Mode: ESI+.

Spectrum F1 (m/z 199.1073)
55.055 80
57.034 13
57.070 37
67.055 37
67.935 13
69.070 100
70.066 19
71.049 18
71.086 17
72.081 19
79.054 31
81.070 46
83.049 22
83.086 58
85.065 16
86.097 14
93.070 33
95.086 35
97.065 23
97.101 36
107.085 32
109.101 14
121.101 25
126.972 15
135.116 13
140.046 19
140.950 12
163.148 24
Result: Ion formula C9H15N2O3+; adduct and structure open. Retention time: 4 s.
Annotated peaks: 55.055 = C4H7+; 57.034 = C3H5O+; 57.070 = C4H9+; 67.055 = C5H7+; 69.070 = C5H9+; 70.066 = C4H8N+; 71.049 = C4H7O+; 71.086 = C5H11+; 72.081 = C4H10N+; 79.054 = C6H7+; 81.070 = C6H9+; 83.049 = C5H7O+; 83.086 = C6H11+; 85.065 = C5H9O+; 86.097 = C5H12N+; 93.070 = C7H9+; 95.086 = C7H11+; 97.065 = C6H9O+; 97.101 = C7H13+; 107.085 = C8H11+ (loss of CH4N2O3); 109.101 = C8H13+ (loss of CH2N2O3); 140.046 = C7H8O3+•

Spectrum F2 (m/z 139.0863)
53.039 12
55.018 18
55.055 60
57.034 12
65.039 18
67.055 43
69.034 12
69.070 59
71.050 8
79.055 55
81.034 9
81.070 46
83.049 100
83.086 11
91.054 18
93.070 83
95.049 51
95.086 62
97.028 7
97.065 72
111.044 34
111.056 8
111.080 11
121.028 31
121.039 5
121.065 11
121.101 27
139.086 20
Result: Ion formula C7H11N2O+; adduct and structure open. Retention time: 8 s.
Annotated peaks: 53.039 = C4H5+ (loss of C3H6N2O); 55.018 = C3H3O+ (loss of C4H8N2); 55.055 = C4H7+ (loss of C3H4N2O); 57.034 = C3H5O+ (loss of C4H6N2); 65.039 = C5H5+ (loss of C2H6N2O); 67.055 = C5H7+ (loss of C2H4N2O); 69.034 = C4H5O+ (loss of C3H6N2); 69.070 = C5H9+ (loss of C2H2N2O); 71.050 = C4H7O+ (loss of C3H4N2); 79.055 = C6H7+ (loss of CH4N2O); 81.034 = C5H5O+ (loss of C2H6N2); 81.070 = C6H9+ (loss of CH2N2O); 83.049 = C5H7O+ (loss of C2H4N2); 83.086 = C6H11+ (loss of CN2O); 95.049 = C6H7O+ (loss of CH4N2); 97.065 = C6H9O+ (loss of CH2N2); 111.056 = C5H7N2O+ (loss of C2H4); 139.086 = C7H11N2O+ precursor

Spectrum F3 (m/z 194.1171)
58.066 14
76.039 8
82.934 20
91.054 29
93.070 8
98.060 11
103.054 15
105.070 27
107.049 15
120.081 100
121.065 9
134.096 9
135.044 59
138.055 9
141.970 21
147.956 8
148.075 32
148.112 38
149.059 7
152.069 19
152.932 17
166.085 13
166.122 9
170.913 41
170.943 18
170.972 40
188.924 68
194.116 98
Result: Ion formula C11H16NO2+; adduct and structure open. Retention time: 51 s.
Annotated peaks: 58.066 = C3H8N+; 76.039 = C2H6NO2+; 91.054 = C7H7+; 93.070 = C7H9+; 98.060 = C5H8NO+ (loss of C6H8O); 103.054 = C8H7+ (loss of C3H9NO2); 105.070 = C8H9+ (loss of C3H7NO2); 107.049 = C7H7O+ (loss of C4H9NO); 120.081 = C8H10N+ (loss of C3H6O2); 121.065 = C8H9O+ (loss of C3H7NO); 134.096 = C9H12N+ (loss of C2H4O2); 135.044 = C8H7O2+ (loss of C3H9N); 138.055 = C7H8NO2+ (loss of C4H8); 148.075 = C9H10NO+ (loss of C2H6O); 148.112 = C10H14N+ (loss of CH2O2); 149.059 = C9H9O2+ (loss of C2H7N); 166.085 = C9H12NO2+ (loss of C2H4); 166.122 = C10H16NO+ (loss of CO); 194.116 = C11H16NO2+ precursor

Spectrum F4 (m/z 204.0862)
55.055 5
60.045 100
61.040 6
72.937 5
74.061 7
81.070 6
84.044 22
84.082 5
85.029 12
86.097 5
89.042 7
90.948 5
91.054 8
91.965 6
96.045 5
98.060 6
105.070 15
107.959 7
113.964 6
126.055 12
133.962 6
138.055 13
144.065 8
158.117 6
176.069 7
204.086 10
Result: Ion formula C8H14NO5+; adduct and structure open. Retention time: 51 s.
Annotated peaks: 55.055 = C4H7+; 60.045 = C2H6NO+; 74.061 = C3H8NO+; 81.070 = C6H9+; 84.044 = C4H6NO+; 84.082 = C5H10N+; 85.029 = C4H5O2+; 86.097 = C5H12N+; 91.054 = C7H7+; 96.045 = C5H6NO+; 98.060 = C5H8NO+; 126.055 = C6H8NO2+ (loss of C2H6O3); 138.055 = C7H8NO2+ (loss of CH6O3); 144.065 = C6H10NO3+ (loss of C2H4O2); 204.086 = C8H14NO5+ precursor

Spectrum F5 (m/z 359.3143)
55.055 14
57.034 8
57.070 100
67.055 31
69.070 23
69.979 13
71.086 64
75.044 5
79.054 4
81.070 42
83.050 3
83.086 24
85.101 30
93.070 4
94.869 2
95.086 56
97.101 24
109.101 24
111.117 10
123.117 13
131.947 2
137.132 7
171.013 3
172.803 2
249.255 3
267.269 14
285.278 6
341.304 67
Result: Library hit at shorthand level: MG 18:0 | C21H42O4 | [M+H]+. Belongs to monoacylglycerol. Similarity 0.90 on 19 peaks. Retention time: 1 s.
Annotated peaks: 55.055 = C4H7+; 57.034 = C3H5O+; 57.070 = C4H9+; 67.055 = C5H7+; 69.070 = C5H9+; 71.086 = C5H11+; 75.044 = C3H7O2+; 79.054 = C6H7+; 81.070 = C6H9+; 83.086 = C6H11+; 85.101 = C6H13+; 93.070 = C7H9+; 95.086 = C7H11+; 97.101 = C7H13+; 109.101 = C8H13+; 111.117 = C8H15+; 123.117 = C9H15+; 137.132 = C10H17+; 341.304 = C21H41O3+ (loss of H2O)

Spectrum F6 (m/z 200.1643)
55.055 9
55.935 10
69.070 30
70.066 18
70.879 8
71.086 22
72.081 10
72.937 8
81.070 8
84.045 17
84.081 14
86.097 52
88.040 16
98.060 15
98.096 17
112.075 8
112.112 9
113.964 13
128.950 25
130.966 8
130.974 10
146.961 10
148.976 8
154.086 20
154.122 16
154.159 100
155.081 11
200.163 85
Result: Ion formula C11H22NO2+; adduct and structure open. Likely class: Carboxylic acids and derivatives. Retention time: 16 s.
Annotated peaks: 55.055 = C4H7+; 69.070 = C5H9+; 70.066 = C4H8N+; 71.086 = C5H11+; 72.081 = C4H10N+; 81.070 = C6H9+; 84.045 = C4H6NO+; 84.081 = C5H10N+; 86.097 = C5H12N+; 88.040 = C3H6NO2+; 98.060 = C5H8NO+; 98.096 = C6H12N+; 112.075 = C6H10NO+ (loss of C5H12O); 112.112 = C7H14N+ (loss of C4H8O2); 154.122 = C9H16NO+ (loss of C2H6O); 154.159 = C10H20N+ (loss of CH2O2); 200.163 = C11H22NO2+ precursor

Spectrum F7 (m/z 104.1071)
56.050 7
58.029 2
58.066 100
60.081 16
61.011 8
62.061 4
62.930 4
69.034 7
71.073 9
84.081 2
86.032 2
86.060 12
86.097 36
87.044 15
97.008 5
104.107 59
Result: Ion formula C5H14NO+; adduct and structure open. Likely class: Organonitrogen compounds. Retention time: 33 s.
Annotated peaks: 56.050 = C3H6N+ (loss of C2H8O); 58.066 = C3H8N+ (loss of C2H6O); 60.081 = C3H10N+ (loss of C2H4O); 62.061 = C2H8NO+ (loss of C3H6); 86.097 = C5H12N+ (loss of H2O); 104.107 = C5H14NO+ precursor

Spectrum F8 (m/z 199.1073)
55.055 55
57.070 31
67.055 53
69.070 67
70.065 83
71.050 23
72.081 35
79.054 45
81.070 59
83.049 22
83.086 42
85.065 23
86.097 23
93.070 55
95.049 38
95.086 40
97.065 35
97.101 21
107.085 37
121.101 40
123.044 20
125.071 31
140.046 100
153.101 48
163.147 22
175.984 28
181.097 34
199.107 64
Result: Best ion formula, uncertain: C9H15N2O3+. Retention time: 50 s.
Annotated peaks: 55.055 = C4H7+; 57.070 = C4H9+; 67.055 = C5H7+; 69.070 = C5H9+; 70.065 = C4H8N+; 71.050 = C4H7O+; 72.081 = C4H10N+; 79.054 = C6H7+; 81.070 = C6H9+; 83.049 = C5H7O+; 83.086 = C6H11+; 85.065 = C5H9O+; 86.097 = C5H12N+; 93.070 = C7H9+; 95.049 = C6H7O+; 95.086 = C7H11+; 97.065 = C6H9O+; 97.101 = C7H13+; 107.085 = C8H11+ (loss of CH4N2O3); 123.044 = C7H7O2+ (loss of C2H8N2O); 125.071 = C6H9N2O+ (loss of C3H6O2); 140.046 = C7H8O3+•; 153.101 = C8H13N2O+ (loss of CH2O2); 181.097 = C9H13N2O2+ (loss of H2O); 199.107 = C9H15N2O3+ precursor
Structure candidates for C9H14N2O3 [M+H]+, most likely first: Metharbital, CCC1(CC)C(=O)NC(=O)N(C)C1=O, p=10%; none of these, p=90%

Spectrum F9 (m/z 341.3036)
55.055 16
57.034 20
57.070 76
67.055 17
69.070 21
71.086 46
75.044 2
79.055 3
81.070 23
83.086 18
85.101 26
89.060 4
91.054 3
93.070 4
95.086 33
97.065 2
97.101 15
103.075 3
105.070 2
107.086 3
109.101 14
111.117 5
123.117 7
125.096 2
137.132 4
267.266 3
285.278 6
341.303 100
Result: Ion formula C21H41O3+; adduct and structure open. May be an in-source fragment of F5. Retention time: 1 s.
Annotated peaks: 55.055 = C4H7+; 57.034 = C3H5O+; 57.070 = C4H9+; 67.055 = C5H7+; 69.070 = C5H9+; 71.086 = C5H11+; 79.055 = C6H7+; 81.070 = C6H9+; 83.086 = C6H11+; 85.101 = C6H13+; 93.070 = C7H9+; 95.086 = C7H11+; 97.101 = C7H13+; 109.101 = C8H13+; 111.117 = C8H15+; 123.117 = C9H15+; 137.132 = C10H17+; 285.278 = C18H37O2+ (loss of C3H4O); 341.303 = C21H41O3+ precursor

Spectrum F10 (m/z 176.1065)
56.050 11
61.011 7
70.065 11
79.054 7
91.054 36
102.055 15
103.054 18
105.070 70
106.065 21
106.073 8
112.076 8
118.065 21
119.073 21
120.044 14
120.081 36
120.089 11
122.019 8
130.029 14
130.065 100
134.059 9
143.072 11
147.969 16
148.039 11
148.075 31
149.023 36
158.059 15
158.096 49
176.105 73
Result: Ion formula C11H14NO+; adduct and structure open. Retention time: 11 s.
Annotated peaks: 56.050 = C3H6N+; 70.065 = C4H8N+; 79.054 = C6H7+ (loss of C5H7NO); 91.054 = C7H7+ (loss of C4H7NO); 103.054 = C8H7+ (loss of C3H7NO); 105.070 = C8H9+ (loss of C3H5NO); 106.065 = C7H8N+ (loss of C4H6O); 112.076 = C6H10NO+ (loss of C5H4); 118.065 = C8H8N+ (loss of C3H6O); 119.073 = C8H9N+•; 120.044 = C7H6NO+ (loss of C4H8); 120.081 = C8H10N+ (loss of C3H4O); 130.065 = C9H8N+ (loss of C2H6O); 134.059 = C8H8NO+ (loss of C3H6); 143.072 = C10H9N+•; 148.075 = C9H10NO+ (loss of C2H4); 158.096 = C11H12N+ (loss of H2O); 176.105 = C11H14NO+ precursor

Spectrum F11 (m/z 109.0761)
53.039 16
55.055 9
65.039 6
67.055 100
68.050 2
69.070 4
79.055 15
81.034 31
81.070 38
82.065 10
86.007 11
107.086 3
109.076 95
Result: Likely formula C6H8N2 ([M+H]+, ion C6H9N2+). Retention time: 32 s.
Annotated peaks: 53.039 = C4H5+ (loss of C2H4N2); 55.055 = C4H7+ (loss of C2H2N2); 65.039 = C5H5+ (loss of CH4N2); 67.055 = C5H7+ (loss of CH2N2); 82.065 = C5H8N+ (loss of HCN); 109.076 = C6H9N2+ precursor
Structure candidates for C6H8N2 [M+H]+, most likely first: 2,5-dimethylpyrazine, Cc1cnc(C)cn1, p=30%; 2,6-dimethylpyrazine, Cc1cncc(C)n1, p=23%; none of these, p=47%

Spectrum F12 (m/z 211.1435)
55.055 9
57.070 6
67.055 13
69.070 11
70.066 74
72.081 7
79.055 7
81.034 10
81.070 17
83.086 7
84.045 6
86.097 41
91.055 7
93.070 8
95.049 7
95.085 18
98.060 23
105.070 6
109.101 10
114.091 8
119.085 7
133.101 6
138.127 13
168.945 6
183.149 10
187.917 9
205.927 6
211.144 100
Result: Ion formula C11H19N2O2+; adduct and structure open. Retention time: 58 s.
Annotated peaks: 55.055 = C4H7+; 57.070 = C4H9+; 67.055 = C5H7+; 69.070 = C5H9+; 70.066 = C4H8N+; 72.081 = C4H10N+; 79.055 = C6H7+; 81.034 = C5H5O+; 81.070 = C6H9+; 83.086 = C6H11+; 84.045 = C4H6NO+; 86.097 = C5H12N+; 91.055 = C7H7+; 93.070 = C7H9+; 95.049 = C6H7O+; 95.085 = C7H11+; 98.060 = C5H8NO+; 105.070 = C8H9+; 109.101 = C8H13+; 114.091 = C6H12NO+ (loss of C5H7NO); 119.085 = C9H11+ (loss of C2H8N2O2); 133.101 = C10H13+ (loss of CH6N2O2); 138.127 = C9H16N+ (loss of C2H3NO2); 183.149 = C10H19N2O+ (loss of CO); 211.144 = C11H19N2O2+ precursor

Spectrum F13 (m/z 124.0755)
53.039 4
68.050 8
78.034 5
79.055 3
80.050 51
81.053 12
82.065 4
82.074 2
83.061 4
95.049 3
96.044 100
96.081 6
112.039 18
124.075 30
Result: Ion formula C7H10NO+; adduct and structure open. Retention time: 35 s.
Annotated peaks: 68.050 = C4H6N+ (loss of C3H4O); 78.034 = C5H4N+ (loss of C2H6O); 80.050 = C5H6N+ (loss of C2H4O); 96.044 = C5H6NO+ (loss of C2H4); 96.081 = C6H10N+ (loss of CO); 124.075 = C7H10NO+ precursor

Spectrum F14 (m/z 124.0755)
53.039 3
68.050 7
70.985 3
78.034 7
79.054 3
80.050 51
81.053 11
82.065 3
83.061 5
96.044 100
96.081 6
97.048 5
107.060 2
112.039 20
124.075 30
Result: Ion formula C7H10NO+; adduct and structure open. Retention time: 62 s.
Annotated peaks: 68.050 = C4H6N+ (loss of C3H4O); 78.034 = C5H4N+ (loss of C2H6O); 80.050 = C5H6N+ (loss of C2H4O); 96.044 = C5H6NO+ (loss of C2H4); 96.081 = C6H10N+ (loss of CO); 124.075 = C7H10NO+ precursor

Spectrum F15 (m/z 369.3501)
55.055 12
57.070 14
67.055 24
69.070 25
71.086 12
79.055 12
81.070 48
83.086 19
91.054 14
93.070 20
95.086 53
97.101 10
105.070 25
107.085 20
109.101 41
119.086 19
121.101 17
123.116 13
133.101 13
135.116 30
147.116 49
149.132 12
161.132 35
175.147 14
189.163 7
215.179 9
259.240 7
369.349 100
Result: Ion formula C27H45+; adduct and structure open. Retention time: 53 s.
Annotated peaks: 55.055 = C4H7+; 57.070 = C4H9+; 67.055 = C5H7+; 69.070 = C5H9+; 71.086 = C5H11+; 79.055 = C6H7+; 81.070 = C6H9+; 83.086 = C6H11+; 91.054 = C7H7+; 93.070 = C7H9+; 95.086 = C7H11+; 97.101 = C7H13+; 105.070 = C8H9+; 107.085 = C8H11+; 109.101 = C8H13+; 119.086 = C9H11+; 121.101 = C9H13+; 123.116 = C9H15+; 133.101 = C10H13+; 135.116 = C10H15+; 147.116 = C11H15+; 149.132 = C11H17+; 161.132 = C12H17+; 175.147 = C13H19+; 189.163 = C14H21+; 215.179 = C16H23+; 369.349 = C27H45+ precursor

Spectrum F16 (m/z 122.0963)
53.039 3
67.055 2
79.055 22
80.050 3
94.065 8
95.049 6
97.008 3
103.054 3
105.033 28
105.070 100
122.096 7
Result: Ion formula C8H12N+; adduct and structure open. Likely class: Benzene and substituted derivatives. Retention time: 45 s.
Annotated peaks: 79.055 = C6H7+ (loss of C2H5N); 94.065 = C6H8N+ (loss of C2H4); 105.070 = C8H9+ (loss of NH3); 122.096 = C8H12N+ precursor

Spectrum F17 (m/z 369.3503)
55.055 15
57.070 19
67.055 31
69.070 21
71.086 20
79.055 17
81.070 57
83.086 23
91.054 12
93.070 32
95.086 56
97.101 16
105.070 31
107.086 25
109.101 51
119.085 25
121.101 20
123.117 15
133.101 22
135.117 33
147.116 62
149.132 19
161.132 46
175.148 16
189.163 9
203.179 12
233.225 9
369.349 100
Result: Ion formula C27H45+; adduct and structure open. Likely class: Steroids and steroid derivatives. Retention time: 32 s.
Annotated peaks: 55.055 = C4H7+; 57.070 = C4H9+; 67.055 = C5H7+; 69.070 = C5H9+; 71.086 = C5H11+; 79.055 = C6H7+; 81.070 = C6H9+; 83.086 = C6H11+; 91.054 = C7H7+; 93.070 = C7H9+; 95.086 = C7H11+; 97.101 = C7H13+; 105.070 = C8H9+; 107.086 = C8H11+; 109.101 = C8H13+; 119.085 = C9H11+; 121.101 = C9H13+; 123.117 = C9H15+; 133.101 = C10H13+; 135.117 = C10H15+; 147.116 = C11H15+; 149.132 = C11H17+; 161.132 = C12H17+; 175.148 = C13H19+; 189.163 = C14H21+; 203.179 = C15H23+; 233.225 = C17H29+; 369.349 = C27H45+ precursor

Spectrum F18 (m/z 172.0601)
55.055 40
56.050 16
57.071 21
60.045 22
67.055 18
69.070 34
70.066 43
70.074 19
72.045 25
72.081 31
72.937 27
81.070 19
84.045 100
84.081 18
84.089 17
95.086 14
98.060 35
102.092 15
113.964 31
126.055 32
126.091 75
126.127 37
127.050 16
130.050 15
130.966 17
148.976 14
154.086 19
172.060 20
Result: Ion formula C7H10NO4+; adduct and structure open. Retention time: 8 s.
Annotated peaks: 55.055 = C4H7+; 56.050 = C3H6N+; 57.071 = C4H9+; 60.045 = C2H6NO+; 67.055 = C5H7+; 69.070 = C5H9+; 70.066 = C4H8N+; 72.045 = C3H6NO+; 72.081 = C4H10N+ (loss of C3O4); 81.070 = C6H9+ (loss of CHNO4); 84.045 = C4H6NO+ (loss of C3H4O3); 84.081 = C5H10N+ (loss of C2O4); 98.060 = C5H8NO+ (loss of C2H2O3); 126.055 = C6H8NO2+ (loss of CH2O2); 130.050 = C5H8NO3+ (loss of C2H2O); 172.060 = C7H10NO4+ precursor
Structure candidates, most likely first: N-acetyl-dl-glutamic acid, CC(=O)NC(CCC(=O)O)C(=O)O as [M+H-H2O]+, p=24%; 2-(ethynylamino)pentanedioic acid, C#CNC(CCC(=O)O)C(=O)O as [M+H]+, p=6%; CC(=O)C(=O)NC(C(=O)O)C(C)O as [M+H-H2O]+ (in silico), p=4%; none of these, p=66%

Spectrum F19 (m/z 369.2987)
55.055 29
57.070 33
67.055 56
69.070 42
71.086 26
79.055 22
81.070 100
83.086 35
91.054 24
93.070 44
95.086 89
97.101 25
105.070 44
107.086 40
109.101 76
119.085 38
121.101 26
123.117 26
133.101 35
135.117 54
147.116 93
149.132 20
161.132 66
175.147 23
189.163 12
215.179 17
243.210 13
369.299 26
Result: Ion C22H41O4+; neutral C22H40O4, RDBE 3; structure open. Retention time: 6 s.
Annotated peaks: 55.055 = C4H7+; 57.070 = C4H9+; 67.055 = C5H7+; 69.070 = C5H9+; 71.086 = C5H11+; 79.055 = C6H7+; 81.070 = C6H9+; 83.086 = C6H11+; 91.054 = C7H7+; 93.070 = C7H9+; 95.086 = C7H11+; 97.101 = C7H13+; 105.070 = C8H9+; 107.086 = C8H11+; 109.101 = C8H13+; 119.085 = C9H11+; 121.101 = C9H13+; 123.117 = C9H15+; 133.101 = C10H13+; 135.117 = C10H15+; 147.116 = C11H15+; 149.132 = C11H17+; 161.132 = C12H17+; 175.147 = C13H19+; 189.163 = C14H21+; 369.299 = C22H41O4+ precursor

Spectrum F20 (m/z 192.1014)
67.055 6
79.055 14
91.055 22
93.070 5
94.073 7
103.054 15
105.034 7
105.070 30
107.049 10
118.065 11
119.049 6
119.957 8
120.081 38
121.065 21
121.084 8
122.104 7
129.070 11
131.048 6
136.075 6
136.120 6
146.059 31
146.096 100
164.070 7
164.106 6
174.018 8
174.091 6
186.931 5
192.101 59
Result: Ion formula C11H14NO2+; adduct and structure open. Retention time: 2 s.
Annotated peaks: 67.055 = C5H7+; 79.055 = C6H7+; 91.055 = C7H7+; 93.070 = C7H9+ (loss of C4H5NO2); 103.054 = C8H7+ (loss of C3H7NO2); 105.034 = C7H5O+ (loss of C4H9NO); 105.070 = C8H9+ (loss of C3H5NO2); 107.049 = C7H7O+ (loss of C4H7NO); 118.065 = C8H8N+ (loss of C3H6O2); 119.049 = C8H7O+ (loss of C3H7NO); 120.081 = C8H10N+ (loss of C3H4O2); 121.065 = C8H9O+ (loss of C3H5NO); 129.070 = C10H9+ (loss of CH5NO2); 131.048 = C9H7O+ (loss of C2H7NO); 136.075 = C8H10NO+ (loss of C3H4O); 146.059 = C9H8NO+ (loss of C2H6O); 146.096 = C10H12N+ (loss of CH2O2); 164.070 = C9H10NO2+ (loss of C2H4); 164.106 = C10H14NO+ (loss of CO); 174.091 = C11H12NO+ (loss of H2O); 192.101 = C11H14NO2+ precursor

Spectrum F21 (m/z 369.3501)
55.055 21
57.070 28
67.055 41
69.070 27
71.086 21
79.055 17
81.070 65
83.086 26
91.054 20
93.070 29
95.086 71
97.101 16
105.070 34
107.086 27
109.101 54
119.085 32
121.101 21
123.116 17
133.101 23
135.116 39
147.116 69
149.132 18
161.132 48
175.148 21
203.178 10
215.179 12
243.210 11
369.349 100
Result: No confident match or formula. Retention time: 11 s.

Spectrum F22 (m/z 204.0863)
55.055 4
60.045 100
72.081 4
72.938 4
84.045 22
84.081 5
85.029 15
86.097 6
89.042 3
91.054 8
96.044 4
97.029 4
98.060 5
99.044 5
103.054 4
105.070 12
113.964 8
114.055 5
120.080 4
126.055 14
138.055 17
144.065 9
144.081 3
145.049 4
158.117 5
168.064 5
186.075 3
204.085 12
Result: Ion formula C8H14NO5+; adduct and structure open. Retention time: 15 s.
Annotated peaks: 60.045 = C2H6NO+; 72.081 = C4H10N+; 84.045 = C4H6NO+; 84.081 = C5H10N+; 85.029 = C4H5O2+; 86.097 = C5H12N+; 91.054 = C7H7+; 96.044 = C5H6NO+; 97.029 = C5H5O2+; 98.060 = C5H8NO+; 99.044 = C5H7O2+; 114.055 = C5H8NO2+ (loss of C3H6O3); 126.055 = C6H8NO2+ (loss of C2H6O3); 138.055 = C7H8NO2+ (loss of CH6O3); 144.065 = C6H10NO3+ (loss of C2H4O2); 204.085 = C8H14NO5+ precursor

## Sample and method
Mass spectrometer: Q Exactive Plus
Preparation in this study: Standard at 10 uM in 100% LC-MS-grade methanol, run on a C8 column, Q Exactive Plus.
Sample: dose: 10 uM; run type: standard; material: octadecenamide; method: C8 column, Q Exactive Plus; extract: 100% LC-MS-grade methanol
Project: Wildling Project Octadecenamide Standard
